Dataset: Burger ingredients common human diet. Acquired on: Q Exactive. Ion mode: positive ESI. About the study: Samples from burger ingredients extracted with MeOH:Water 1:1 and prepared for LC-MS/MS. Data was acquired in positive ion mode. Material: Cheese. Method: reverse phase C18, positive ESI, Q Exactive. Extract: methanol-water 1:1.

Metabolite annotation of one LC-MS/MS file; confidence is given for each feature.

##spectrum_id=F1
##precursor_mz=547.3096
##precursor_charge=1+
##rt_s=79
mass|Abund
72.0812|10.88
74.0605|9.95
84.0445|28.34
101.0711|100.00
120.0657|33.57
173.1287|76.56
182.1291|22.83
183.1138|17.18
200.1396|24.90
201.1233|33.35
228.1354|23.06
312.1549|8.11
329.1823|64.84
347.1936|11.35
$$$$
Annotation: Ion C23H43N6O9+, likely [M+H]+ of C23H42N6O9; structure open. Confidence 0.95.
Possible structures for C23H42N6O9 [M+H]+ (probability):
  CC(C)C(NC(=O)C(CCC(N)=O)NC(=O)C(NC(=O)C(N)C(C)O)C(C)C)C(=O)NC(C(=O)O)C(C)O (in silico), p=18%
  other, p=82%
Annotated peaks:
  72.0812 C4H10N+
  74.0605 C3H8NO+
  84.0445 C4H6NO+
  101.0711 C4H9N2O+
  120.0657 C4H10NO3+
  173.1287 C8H17N2O2+
  182.1291 C9H16N3O+
  183.1138 C9H15N2O2+
  200.1396 C9H18N3O2+
  201.1233 C9H17N2O3+
  228.1354 C10H18N3O3+
  347.1936 C14H27N4O6+

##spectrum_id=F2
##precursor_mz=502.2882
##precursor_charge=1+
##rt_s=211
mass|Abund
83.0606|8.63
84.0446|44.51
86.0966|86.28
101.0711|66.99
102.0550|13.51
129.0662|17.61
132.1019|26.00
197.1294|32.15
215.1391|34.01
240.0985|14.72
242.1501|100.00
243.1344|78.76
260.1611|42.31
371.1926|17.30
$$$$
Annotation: Composition C22H40N5O8+; not identified further. Confidence 0.96.
Annotated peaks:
  83.0606 C4H7N2+
  84.0446 C4H6NO+
  86.0966 C5H12N+
  101.0711 C4H9N2O+
  102.0550 C4H8NO2+
  129.0662 C5H9N2O2+
  132.1019 C6H14NO2+
  197.1294 C10H17N2O2+
  215.1391 C10H19N2O3+
  240.0985 C10H14N3O4+
  242.1501 C11H20N3O3+
  243.1344 C11H19N2O4+
  260.1611 C11H22N3O4+
  371.1926 C16H27N4O6+

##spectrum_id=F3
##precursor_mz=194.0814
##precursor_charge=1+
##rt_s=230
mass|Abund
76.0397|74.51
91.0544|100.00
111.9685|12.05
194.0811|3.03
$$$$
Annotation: C10H11NO3, seen as [M+H]+; assigned to Phenylacetylglycine, O=C(O)CNC(=O)Cc1ccccc1. Confidence 0.90.
Possible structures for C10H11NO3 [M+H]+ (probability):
  Phenylacetylglycine, O=C(O)CNC(=O)Cc1ccccc1, p=90%
  other, p=10%
Annotated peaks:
  76.0397 C2H6NO2+
  91.0544 C7H7+ benzyl/tropylium
  194.0811 precursor

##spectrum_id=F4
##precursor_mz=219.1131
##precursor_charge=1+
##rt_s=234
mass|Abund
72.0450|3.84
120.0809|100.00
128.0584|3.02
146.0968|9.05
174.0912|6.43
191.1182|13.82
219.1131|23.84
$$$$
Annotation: Composition C12H15N2O2+; not identified further. Confidence 1.00.
Possible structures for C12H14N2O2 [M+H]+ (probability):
  Cyclo(L-Phe-Ala), CC1NC(=O)C(Cc2ccccc2)NC1=O, p=46%
  other, p=54%
Annotated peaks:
  120.0809 C8H10N+ (loss of C4H5NO2)
  146.0968 C10H12N+ (loss of C2H3NO2)
  174.0912 C11H12NO+ (loss of CH3NO)
  191.1182 C11H15N2O+ (loss of CO)
  219.1131 precursor

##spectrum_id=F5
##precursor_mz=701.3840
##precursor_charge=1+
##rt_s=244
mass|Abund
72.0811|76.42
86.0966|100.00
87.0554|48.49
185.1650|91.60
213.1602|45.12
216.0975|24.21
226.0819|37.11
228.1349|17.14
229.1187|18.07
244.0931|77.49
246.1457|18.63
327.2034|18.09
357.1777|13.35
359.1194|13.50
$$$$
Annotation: Ion C30H53N8O11+, likely [M+H]+ of C30H52N8O11; structure open. Likely class: Carboxylic acids and derivatives. Confidence 0.99.
Annotated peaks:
  72.0811 C4H10N+
  86.0966 C5H12N+
  87.0554 C3H7N2O+
  185.1650 C10H21N2O+
  213.1602 C11H21N2O2+
  216.0975 C8H14N3O4+
  226.0819 C9H12N3O4+
  228.1349 C10H18N3O3+
  229.1187 C10H17N2O4+
  244.0931 C9H14N3O5+

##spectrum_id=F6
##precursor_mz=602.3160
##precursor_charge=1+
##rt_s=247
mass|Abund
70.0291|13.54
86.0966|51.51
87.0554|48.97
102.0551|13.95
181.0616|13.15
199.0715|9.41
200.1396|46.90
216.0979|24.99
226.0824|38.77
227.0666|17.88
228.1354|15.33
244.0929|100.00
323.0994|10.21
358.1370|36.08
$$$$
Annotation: Ion C25H44N7O10+, likely [M+H]+ of C25H43N7O10; structure open. Confidence 0.98.
Annotated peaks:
  70.0291 C3H4NO+
  86.0966 C5H12N+
  87.0554 C3H7N2O+
  102.0551 C4H8NO2+
  181.0616 C8H9N2O3+
  199.0715 C8H11N2O4+
  200.1396 C9H18N3O2+
  216.0979 C8H14N3O4+
  226.0824 C9H12N3O4+
  227.0666 C9H11N2O5+
  228.1354 C10H18N3O3+
  244.0929 C9H14N3O5+
  323.0994 C13H15N4O6+
  358.1370 C13H20N5O7+

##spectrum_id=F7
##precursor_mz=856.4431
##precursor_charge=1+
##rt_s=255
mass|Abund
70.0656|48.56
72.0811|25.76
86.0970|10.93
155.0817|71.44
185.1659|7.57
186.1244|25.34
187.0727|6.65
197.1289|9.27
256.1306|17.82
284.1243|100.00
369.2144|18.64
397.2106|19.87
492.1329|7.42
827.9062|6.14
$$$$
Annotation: Ion C37H62N9O14+, likely [M+H]+ of C37H61N9O14; structure open. Confidence 0.95.
Annotated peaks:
  70.0656 C4H8N+
  72.0811 C4H10N+
  86.0970 C5H12N+
  155.0817 C7H11N2O2+
  185.1659 C10H21N2O+
  186.1244 C8H16N3O2+
  187.0727 C8H7N6+
  197.1289 C10H17N2O2+
  284.1243 C12H18N3O5+
  397.2106 C19H25N8O2+
  492.1329 C15H22N7O12+

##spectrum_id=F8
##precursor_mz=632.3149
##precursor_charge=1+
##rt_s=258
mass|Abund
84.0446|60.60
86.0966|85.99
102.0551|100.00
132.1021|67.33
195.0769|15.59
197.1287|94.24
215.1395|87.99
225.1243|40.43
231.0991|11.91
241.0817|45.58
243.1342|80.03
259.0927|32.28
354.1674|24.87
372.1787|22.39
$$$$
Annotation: Ion C27H46N5O12+, likely [M+H]+ of C27H45N5O12; structure open. Confidence 0.97.
Annotated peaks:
  84.0446 C4H6NO+
  86.0966 C5H12N+
  102.0551 C4H8NO2+
  132.1021 C6H14NO2+
  195.0769 C9H11N2O3+
  197.1287 C10H17N2O2+
  215.1395 C10H19N2O3+
  225.1243 C11H17N2O3+
  241.0817 C10H13N2O5+
  243.1342 C11H19N2O4+
  259.0927 C10H15N2O6+
  354.1674 C16H24N3O6+
  372.1787 C18H28O8+•

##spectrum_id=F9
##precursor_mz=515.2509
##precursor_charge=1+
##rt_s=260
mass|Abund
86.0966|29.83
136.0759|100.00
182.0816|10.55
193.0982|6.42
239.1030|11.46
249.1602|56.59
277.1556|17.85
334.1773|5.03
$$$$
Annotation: Ion C26H35N4O7+, likely [M+H]+ of C26H34N4O7; structure open. Confidence 0.99.
Possible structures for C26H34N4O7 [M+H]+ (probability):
  CC(C)CC(NC(=O)C(N)Cc1ccc(O)cc1)C(=O)NCC(=O)NC(Cc1ccc(O)cc1)C(=O)O (in silico), p=20%
  other, p=80%
Annotated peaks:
  86.0966 C5H12N+
  136.0759 C8H10NO+
  182.0816 C9H12NO3+
  193.0982 C10H13N2O2+
  239.1030 C11H15N2O4+
  249.1602 C14H21N2O2+
  277.1556 C15H21N2O3+
  334.1773 C17H24N3O4+

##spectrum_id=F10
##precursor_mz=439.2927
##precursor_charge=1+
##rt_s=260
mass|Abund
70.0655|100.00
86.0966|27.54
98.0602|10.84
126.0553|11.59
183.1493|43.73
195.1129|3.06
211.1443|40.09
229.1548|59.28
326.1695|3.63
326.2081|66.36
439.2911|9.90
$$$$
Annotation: Ion C22H39N4O5+, likely [M+H]+ of C22H38N4O5; structure open. Confidence 1.00.
Possible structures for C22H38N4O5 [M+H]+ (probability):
  CC(C)CC(N)C(=O)N1CCCC1C(=O)N1CCCC1C(=O)NC(CC(C)C)C(=O)O, p=4%
  CCC(C)C(NC(=O)C1CCCN1C(=O)C1CCCN1C(=O)C(N)CC(C)C)C(=O)O (in silico), p=4%
  CCC(C)C(N)C(=O)N1CCCC1C(=O)N1CCCC1C(=O)NC(C(=O)O)C(C)CC (in silico), p=3%
  CCC(C)C(N)C(=O)N1CCCC1C(=O)N1CCCC1C(=O)NC(CC(C)C)C(=O)O (in silico), p=3%
  other, p=86%
Annotated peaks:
  70.0655 C4H8N+
  86.0966 C5H12N+
  98.0602 C5H8NO+
  126.0553 C6H8NO2+
  183.1493 C10H19N2O+
  211.1443 C11H19N2O2+
  229.1548 C11H21N2O3+
  326.2081 C16H28N3O4+
  439.2911 precursor

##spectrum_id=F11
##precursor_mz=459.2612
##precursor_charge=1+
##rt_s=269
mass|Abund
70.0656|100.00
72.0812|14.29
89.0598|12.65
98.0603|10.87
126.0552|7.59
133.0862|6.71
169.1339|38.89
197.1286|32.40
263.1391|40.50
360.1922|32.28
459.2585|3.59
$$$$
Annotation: Ion C24H35N4O5+, likely [M+H]+ of C24H34N4O5; structure open. Likely class: Polypeptides. Confidence 0.97.
Possible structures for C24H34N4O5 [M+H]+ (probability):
  CC(C)C(N)C(=O)N1CCCC1C(=O)N1CCCC1C(=O)NC(Cc1ccccc1)C(=O)O (in silico), p=22%
  other, p=78%
Annotated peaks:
  70.0656 C4H8N+
  72.0812 C4H10N+
  98.0603 C5H8NO+
  126.0552 C6H8NO2+
  169.1339 C9H17N2O+
  197.1286 C10H17N2O2+
  263.1391 C14H19N2O3+
  360.1922 C19H26N3O4+ (loss of C5H9NO)
  459.2585 precursor

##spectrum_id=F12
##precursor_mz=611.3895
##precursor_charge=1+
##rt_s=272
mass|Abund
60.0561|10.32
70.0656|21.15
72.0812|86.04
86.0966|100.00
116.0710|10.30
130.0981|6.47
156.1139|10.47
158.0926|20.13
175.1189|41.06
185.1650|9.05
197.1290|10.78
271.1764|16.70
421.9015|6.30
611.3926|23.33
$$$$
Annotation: Ion C28H51N8O7+, likely [M+H]+ of C28H50N8O7; structure open. Confidence 0.91.
Possible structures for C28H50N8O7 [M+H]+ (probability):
  CCC(C)C(NC(=O)C1CCC(=O)N1)C(=O)NC(C(=O)NC(C(=O)NC(CCCNC(=N)N)C(=O)O)C(C)CC)C(C)C (in silico), p=9%
  CCC(C)C(NC(=O)C1CCC(=O)N1)C(=O)NC(C(=O)NC(CC(C)C)C(=O)NC(CCCNC(=N)N)C(=O)O)C(C)C (in silico), p=5%
  other, p=86%
Annotated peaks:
  70.0656 C4H8N+
  72.0812 C4H10N+
  86.0966 C5H12N+
  116.0710 C5H10NO2+
  130.0981 C5H12N3O+
  156.1139 C7H14N3O+
  158.0926 C6H12N3O2+
  175.1189 C6H15N4O2+
  185.1650 C10H21N2O+
  197.1290 C10H17N2O2+
  271.1764 C12H23N4O3+
  611.3926 precursor

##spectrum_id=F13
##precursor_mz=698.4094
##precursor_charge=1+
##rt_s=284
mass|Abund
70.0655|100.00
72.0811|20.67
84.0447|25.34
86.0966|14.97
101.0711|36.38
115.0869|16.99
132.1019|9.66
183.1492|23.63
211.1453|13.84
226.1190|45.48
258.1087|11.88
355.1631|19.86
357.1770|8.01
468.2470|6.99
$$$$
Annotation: Ion C32H56N7O10+, likely [M+H]+ of C32H55N7O10; structure open. Confidence 0.95.
Annotated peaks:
  70.0655 C4H8N+
  72.0811 C4H10N+
  84.0447 C4H6NO+
  86.0966 C5H12N+
  101.0711 C4H9N2O+
  115.0869 C5H11N2O+
  132.1019 C6H14NO2+
  183.1492 C10H19N2O+
  211.1453 C11H19N2O2+
  226.1190 C10H16N3O3+
  258.1087 C10H16N3O5+
  468.2470 C21H34N5O7+

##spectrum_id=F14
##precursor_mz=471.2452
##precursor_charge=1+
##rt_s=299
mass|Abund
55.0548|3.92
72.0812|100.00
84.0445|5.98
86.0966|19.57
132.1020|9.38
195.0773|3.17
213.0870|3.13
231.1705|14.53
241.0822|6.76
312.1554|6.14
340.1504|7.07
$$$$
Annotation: Composition C21H35N4O8+; not identified further. Confidence 1.00.
Annotated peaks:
  72.0812 C4H10N+
  84.0445 C4H6NO+
  86.0966 C5H12N+
  132.1020 C6H14NO2+
  231.1705 C11H23N2O3+
  241.0822 C10H13N2O5+
  312.1554 C14H22N3O5+
  340.1504 C15H22N3O6+

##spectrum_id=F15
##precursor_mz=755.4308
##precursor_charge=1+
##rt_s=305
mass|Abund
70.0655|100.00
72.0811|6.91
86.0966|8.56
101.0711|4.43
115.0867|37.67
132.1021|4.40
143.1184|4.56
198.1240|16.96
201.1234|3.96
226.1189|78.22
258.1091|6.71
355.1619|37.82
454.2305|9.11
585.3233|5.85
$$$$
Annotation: Ion C34H59N8O11+, likely [M+H]+ of C34H58N8O11; structure open. Confidence 0.97.
Annotated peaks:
  70.0655 C4H8N+
  72.0811 C4H10N+
  86.0966 C5H12N+
  101.0711 C4H9N2O+
  115.0867 C5H11N2O+
  132.1021 C6H14NO2+
  143.1184 C7H15N2O+
  198.1240 C9H16N3O2+
  226.1189 C10H16N3O3+
  258.1091 C10H16N3O5+

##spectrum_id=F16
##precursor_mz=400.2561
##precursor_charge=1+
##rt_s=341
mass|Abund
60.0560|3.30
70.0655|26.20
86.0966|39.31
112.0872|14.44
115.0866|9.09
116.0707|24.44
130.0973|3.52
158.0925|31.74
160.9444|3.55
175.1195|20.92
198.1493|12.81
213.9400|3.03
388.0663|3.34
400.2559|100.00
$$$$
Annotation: Ion C18H34N5O5+, likely [M+H]+ of C18H33N5O5; structure open. Confidence 0.97.
Annotated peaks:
  70.0655 C4H8N+
  86.0966 C5H12N+
  112.0872 C5H10N3+
  115.0866 C5H11N2O+
  116.0707 C5H10NO2+
  130.0973 C5H12N3O+
  158.0925 C6H12N3O2+
  175.1195 C6H15N4O2+
  198.1493 C11H20NO2+
  400.2559 precursor

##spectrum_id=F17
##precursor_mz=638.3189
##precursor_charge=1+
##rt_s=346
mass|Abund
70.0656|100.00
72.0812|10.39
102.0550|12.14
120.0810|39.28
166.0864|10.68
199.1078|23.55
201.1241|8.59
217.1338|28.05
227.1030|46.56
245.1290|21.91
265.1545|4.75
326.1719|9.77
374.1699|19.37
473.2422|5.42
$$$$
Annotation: Ion C33H44N5O8+, likely [M+H]+ of C33H43N5O8; structure open. Confidence 1.00.
Possible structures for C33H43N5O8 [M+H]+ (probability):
  CC(C)C(NC(=O)C(CCC(=O)O)NC(=O)C1CCCN1C(=O)C(N)Cc1ccccc1)C(=O)NC(Cc1ccccc1)C(=O)O (in silico), p=19%
  other, p=81%
Annotated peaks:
  70.0656 C4H8N+
  72.0812 C4H10N+
  102.0550 C4H8NO2+
  120.0810 C8H10N+
  166.0864 C9H12NO2+
  199.1078 C9H15N2O3+
  201.1241 C9H17N2O3+
  217.1338 C13H17N2O+
  227.1030 C10H15N2O4+
  245.1290 C14H17N2O2+
  265.1545 C14H21N2O3+
  326.1719 C15H24N3O5+
  374.1699 C16H26N2O8+•

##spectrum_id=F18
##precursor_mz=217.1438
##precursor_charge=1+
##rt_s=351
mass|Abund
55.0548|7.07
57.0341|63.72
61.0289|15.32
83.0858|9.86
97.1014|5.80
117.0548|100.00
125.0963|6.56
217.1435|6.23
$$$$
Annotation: Ion C11H21O4+, likely [M+H]+ of C11H20O4; structure open. Confidence 0.96.
Annotated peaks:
  55.0548 C4H7+
  57.0341 C3H5O+
  61.0289 C2H5O2+
  83.0858 C6H11+
  97.1014 C7H13+
  117.0548 C5H9O3+
  125.0963 C8H13O+ (loss of C3H8O3)
  217.1435 precursor

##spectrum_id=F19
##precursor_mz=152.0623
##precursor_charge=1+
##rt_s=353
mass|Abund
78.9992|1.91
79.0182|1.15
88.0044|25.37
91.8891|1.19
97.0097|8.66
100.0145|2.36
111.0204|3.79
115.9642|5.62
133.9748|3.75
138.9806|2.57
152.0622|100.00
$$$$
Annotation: Not annotated.

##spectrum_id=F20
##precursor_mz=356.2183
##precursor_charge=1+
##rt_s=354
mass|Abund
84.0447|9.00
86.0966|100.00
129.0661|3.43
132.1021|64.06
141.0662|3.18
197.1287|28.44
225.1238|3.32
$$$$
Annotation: Composition C17H30N3O5+; not identified further. Confidence 1.00.
Annotated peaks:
  84.0447 C4H6NO+
  86.0966 C5H12N+
  132.1021 C6H14NO2+
  197.1287 C10H17N2O2+

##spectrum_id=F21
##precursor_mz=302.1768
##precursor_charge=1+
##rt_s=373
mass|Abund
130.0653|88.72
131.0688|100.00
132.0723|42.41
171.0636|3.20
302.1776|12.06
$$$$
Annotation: No confident match or formula.

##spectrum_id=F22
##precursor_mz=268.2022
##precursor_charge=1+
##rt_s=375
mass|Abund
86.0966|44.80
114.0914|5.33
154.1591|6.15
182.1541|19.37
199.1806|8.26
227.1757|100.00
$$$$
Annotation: Composition C14H26N3O2+; not identified further. Another ion of the same compound would help confirm this. Confidence 0.97.
Annotated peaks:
  86.0966 C5H12N+
  114.0914 C6H12NO+
  154.1591 C10H20N+
  182.1541 C11H20NO+ (loss of C3H6N2O)
  199.1806 C11H23N2O+ (loss of C3H3NO)
  227.1757 C12H23N2O2+ (loss of C2H3N)

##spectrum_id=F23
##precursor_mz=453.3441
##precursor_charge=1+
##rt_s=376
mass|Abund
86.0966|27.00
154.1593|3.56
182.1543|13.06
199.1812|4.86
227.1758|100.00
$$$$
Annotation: Composition C24H45N4O4+; not identified further. Confidence 0.99.
Annotated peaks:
  86.0966 C5H12N+
  182.1543 C11H20NO+
  199.1812 C11H23N2O+
  227.1758 C12H23N2O2+

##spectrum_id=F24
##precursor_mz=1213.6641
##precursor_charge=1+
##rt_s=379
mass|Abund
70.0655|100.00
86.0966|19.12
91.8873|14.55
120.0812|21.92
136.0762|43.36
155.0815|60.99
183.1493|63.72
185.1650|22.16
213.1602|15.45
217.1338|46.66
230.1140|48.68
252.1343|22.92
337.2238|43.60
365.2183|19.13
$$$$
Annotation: Ion C61H89N12O14+, likely [M+H]+ of C61H88N12O14; structure open. Confidence 0.97.
Possible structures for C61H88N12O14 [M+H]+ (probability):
  CCC(C)C(NC(=O)C1CCCN1C(=O)CNC(=O)C1CCCN1C(=O)C(Cc1ccccc1)NC(=O)C1CCCN1C(=O)C(Cc1ccc(O)cc1)NC(=O)C(NC(=O)C(N)CC(C)C)C(C)C)C(=O)N1CCCC1C(=O)NC(CC(N)=O)C(=O)O, p=49%
  other, p=51%
Annotated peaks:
  70.0655 C4H8N+
  86.0966 C5H12N+
  120.0812 C8H10N+
  136.0762 C8H10NO+
  155.0815 C7H11N2O2+
  183.1493 C10H19N2O+
  185.1650 C10H21N2O+
  213.1602 C11H21N2O2+
  217.1338 C13H17N2O+
  230.1140 C9H16N3O4+
  252.1343 C12H18N3O3+

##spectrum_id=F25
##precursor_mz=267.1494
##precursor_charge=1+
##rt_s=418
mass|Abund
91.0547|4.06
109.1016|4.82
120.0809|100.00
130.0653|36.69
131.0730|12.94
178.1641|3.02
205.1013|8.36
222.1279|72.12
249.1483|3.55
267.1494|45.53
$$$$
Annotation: Composition C17H19N2O+; not identified further. Confidence 0.99.
Annotated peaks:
  91.0547 C7H7+
  109.1016 C8H13+
  120.0809 C8H10N+
  130.0653 C9H8N+
  131.0730 C9H9N+•
  205.1013 C16H13+ (loss of CH6N2O)
  222.1279 C16H16N+ (loss of CH3NO)
  267.1494 precursor

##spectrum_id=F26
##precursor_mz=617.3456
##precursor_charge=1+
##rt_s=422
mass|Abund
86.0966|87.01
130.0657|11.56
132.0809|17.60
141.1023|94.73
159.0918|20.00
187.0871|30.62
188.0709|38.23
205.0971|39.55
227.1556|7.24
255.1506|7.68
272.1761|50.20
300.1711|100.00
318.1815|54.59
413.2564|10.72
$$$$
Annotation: Ion C34H45N6O5+, likely [M+H]+ of C34H44N6O5; structure open. Confidence 1.00.
Possible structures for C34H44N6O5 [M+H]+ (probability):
  CCC(C)C(NC(=O)C(CC(C)C)NC(=O)C(N)Cc1c[nH]c2ccccc12)C(=O)NC(Cc1c[nH]c2ccccc12)C(=O)O, p=8%
  CC(C)CC(N)C(=O)NC(Cc1c[nH]c2ccccc12)C(=O)NC(CC(C)C)C(=O)NC(Cc1c[nH]c2ccccc12)C(=O)O (in silico), p=4%
  other, p=88%
Annotated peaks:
  86.0966 C5H12N+
  130.0657 C9H8N+
  132.0809 C9H10N+
  141.1023 C7H13N2O+
  159.0918 C10H11N2+
  187.0871 C11H11N2O+
  188.0709 C11H10NO2+
  205.0971 C11H13N2O2+
  227.1556 C15H19N2+
  272.1761 C16H22N3O+
  300.1711 C17H22N3O2+
  318.1815 C17H24N3O3+
  413.2564 C23H33N4O3+

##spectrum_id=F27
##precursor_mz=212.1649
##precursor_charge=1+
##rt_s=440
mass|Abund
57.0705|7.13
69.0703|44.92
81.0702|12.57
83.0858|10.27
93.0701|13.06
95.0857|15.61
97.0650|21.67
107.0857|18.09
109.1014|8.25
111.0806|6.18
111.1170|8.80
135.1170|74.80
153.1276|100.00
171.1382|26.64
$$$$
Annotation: Best ion formula, uncertain: C12H22NO2+. Confidence 0.73.
Annotated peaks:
  57.0705 C4H9+
  69.0703 C5H9+
  81.0702 C6H9+
  83.0858 C6H11+
  93.0701 C7H9+
  95.0857 C7H11+
  97.0650 C6H9O+
  107.0857 C8H11+
  109.1014 C8H13+
  111.0806 C7H11O+
  111.1170 C8H15+
  135.1170 C10H15+ (loss of C2H7NO2)
  153.1276 C10H17O+ (loss of C2H5NO)
  171.1382 C10H19O2+ (loss of C2H3N)

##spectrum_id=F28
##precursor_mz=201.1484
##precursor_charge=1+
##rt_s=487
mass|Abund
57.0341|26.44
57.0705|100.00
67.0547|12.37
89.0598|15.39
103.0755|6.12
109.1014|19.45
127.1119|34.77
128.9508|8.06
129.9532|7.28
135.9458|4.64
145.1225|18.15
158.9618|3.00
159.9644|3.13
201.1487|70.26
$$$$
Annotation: Composition C11H21O3+; not identified further. Confidence 1.00.
Annotated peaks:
  57.0341 C3H5O+
  57.0705 C4H9+
  67.0547 C5H7+
  103.0755 C5H11O2+ (loss of C6H10O)
  109.1014 C8H13+ (loss of C3H8O3)
  127.1119 C8H15O+ (loss of C3H6O2)
  145.1225 C8H17O2+ (loss of C3H4O)
  201.1487 precursor

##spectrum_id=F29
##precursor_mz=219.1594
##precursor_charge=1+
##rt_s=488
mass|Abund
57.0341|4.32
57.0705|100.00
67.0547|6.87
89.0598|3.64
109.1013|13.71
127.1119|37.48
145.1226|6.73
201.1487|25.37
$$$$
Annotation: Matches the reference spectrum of MG 8:0: C11H22O4, ion [M+H]+.
Annotated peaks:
  57.0341 C3H5O+
  57.0705 C4H9+
  67.0547 C5H7+
  89.0598 C4H9O2+
  109.1013 C8H13+
  127.1119 C8H15O+ (loss of C3H8O3)
  145.1226 C8H17O2+ (loss of C3H6O2)
  201.1487 C11H21O3+ (loss of H2O)

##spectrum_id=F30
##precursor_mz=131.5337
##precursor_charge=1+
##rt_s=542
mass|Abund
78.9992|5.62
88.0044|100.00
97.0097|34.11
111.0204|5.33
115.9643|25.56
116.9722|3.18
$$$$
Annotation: Unassigned.

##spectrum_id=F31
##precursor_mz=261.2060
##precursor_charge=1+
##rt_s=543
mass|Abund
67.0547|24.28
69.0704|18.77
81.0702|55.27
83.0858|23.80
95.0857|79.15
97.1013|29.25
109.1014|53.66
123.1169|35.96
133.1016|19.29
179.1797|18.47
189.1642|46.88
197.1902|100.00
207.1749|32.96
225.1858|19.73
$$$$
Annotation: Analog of Brassylic acid (O=C(O)CCCCCCCCCCCC(=O)O); mass difference +16.0313, +CH4. Formula C14H28O4, [M+H]+. Treat the relationship as a lead only.
Annotated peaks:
  67.0547 C5H7+
  69.0704 C5H9+
  81.0702 C6H9+
  83.0858 C6H11+
  95.0857 C7H11+
  97.1013 C7H13+
  109.1014 C8H13+
  123.1169 C9H15+
  179.1797 C13H23+ (loss of CH6O4)
  189.1642 C14H21+ (loss of H8O4)
  197.1902 C13H25O+ (loss of CH2O2 + H2O)
  207.1749 C14H23O+ (loss of 3 H2O)
  225.1858 C14H25O2+ (loss of 2 H2O)

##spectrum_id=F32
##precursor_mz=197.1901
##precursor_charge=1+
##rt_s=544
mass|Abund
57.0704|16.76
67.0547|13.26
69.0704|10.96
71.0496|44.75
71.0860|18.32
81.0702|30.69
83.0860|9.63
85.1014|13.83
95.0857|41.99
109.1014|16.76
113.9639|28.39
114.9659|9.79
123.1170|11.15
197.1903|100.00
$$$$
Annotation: Composition C13H25O+; not identified further. Confidence 1.00.
Annotated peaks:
  57.0704 C4H9+
  67.0547 C5H7+
  69.0704 C5H9+
  71.0496 C4H7O+
  71.0860 C5H11+
  81.0702 C6H9+
  83.0860 C6H11+
  85.1014 C6H13+
  95.0857 C7H11+
  109.1014 C8H13+ (loss of C5H12O)
  123.1170 C9H15+ (loss of C4H10O)
  197.1903 precursor

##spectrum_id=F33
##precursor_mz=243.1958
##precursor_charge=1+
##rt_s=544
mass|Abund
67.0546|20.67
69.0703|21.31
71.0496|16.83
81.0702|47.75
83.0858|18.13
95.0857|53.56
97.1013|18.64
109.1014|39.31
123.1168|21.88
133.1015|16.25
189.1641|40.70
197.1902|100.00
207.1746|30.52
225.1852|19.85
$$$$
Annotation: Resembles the [M+H-H2O]+ spectrum of 8-hydroxy-8-(3-octyloxiran-2-yl)octanoic acid (CCCCCCCCC1OC1C(O)CCCCCCC(=O)O, m/z 297.2424); the precursor differs by -C4H6. Ion formula C14H27O3+. The formula is firmer than the structure.
Annotated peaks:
  67.0546 C5H7+
  69.0703 C5H9+
  71.0496 C4H7O+
  81.0702 C6H9+
  83.0858 C6H11+
  95.0857 C7H11+
  97.1013 C7H13+
  109.1014 C8H13+
  123.1168 C9H15+
  189.1641 C14H21+ (loss of 3 H2O)
  197.1902 C13H25O+ (loss of CH2O2)
  207.1746 C14H23O+ (loss of 2 H2O)
  225.1852 C14H25O2+ (loss of H2O)
